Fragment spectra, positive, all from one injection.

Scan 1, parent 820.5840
184.074;100%  86.097;19% [C5H12N+]  125.000;11% [C2H6O4P+]  820.587;8% [precursor]
185.077;4%  60.082;4%
Annotation: Composition C47H83NO8P+; not identified further. tR 12.5 min.

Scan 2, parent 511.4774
71.086;100% [C5H11+]  57.071;83% [C4H9+]  85.102;65% [C6H13+]  129.055;44% [C6H9O3+]
101.060;42% [C5H9O2+]  147.065;33% [C6H11O4+]  111.045;32% [C6H7O2+]  311.258;25% [C19H35O3+]
91.929;15%  89.060;13%  113.133;9% [C8H17+]  83.050;8% [C5H7O+]
99.117;8% [C7H15+]  329.270;7% [C19H37O4+ (loss of C13H26)]  73.029;4%  83.086;4%
127.148;4%  69.071;3%  133.086;3%  86.105;3%
470.336;3%  327.204;3%  55.055;3%  511.473;2% [precursor]
312.264;2%
Annotation: Composition C32H63O4+; not identified further. Class: Fatty Acyls. tR 12.5 min.

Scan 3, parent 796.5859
184.074;100%  86.097;23% [C5H12N+]  125.000;10% [C2H6O4P+]  796.594;7% [precursor]
185.077;5%  162.956;3%  60.082;3%  737.454;2%
Annotation: Composition C45H83NO8P+; not identified further. Class: Glycerophospholipids. tR 12.5 min.

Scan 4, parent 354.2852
103.076;100% [C5H11O2+]  59.050;21% [C3H7O+]  87.045;11% [C4H7O2+]  175.133;6% [C9H19O3+ (loss of C8H21NO3)]
104.079;4%  119.071;4%  101.097;3%  163.133;3%
89.060;2%  354.285;2% [precursor]
Annotation: Likely formula C17H36O6 ([M+NH4]+, ion C17H40NO6+). Class: Organooxygen compounds. tR 12.5 min.
Possible structures for C17H36O6 [M+NH4]+ (probability): CCCCOCCOCCOCOCCOCCOCCCC 42%; none of these 58%

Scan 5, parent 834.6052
184.074;100%  86.097;20% [C5H12N+]  125.000;12% [C2H6O4P+]  834.603;6% [precursor]
185.077;6%  60.082;4% [C3H10N+]
Annotation: Level 3: PC 40:6 | C48H84NO8P | [M+H]+. tR 12.5 min.

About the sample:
Organism: Homo sapiens
Acquired on: Q-Exactive
Preparation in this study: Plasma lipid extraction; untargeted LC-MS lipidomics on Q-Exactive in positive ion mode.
Method: positive mode LC-MS, Q-Exactive
Clinical group: normal control
Material: plasma
Project: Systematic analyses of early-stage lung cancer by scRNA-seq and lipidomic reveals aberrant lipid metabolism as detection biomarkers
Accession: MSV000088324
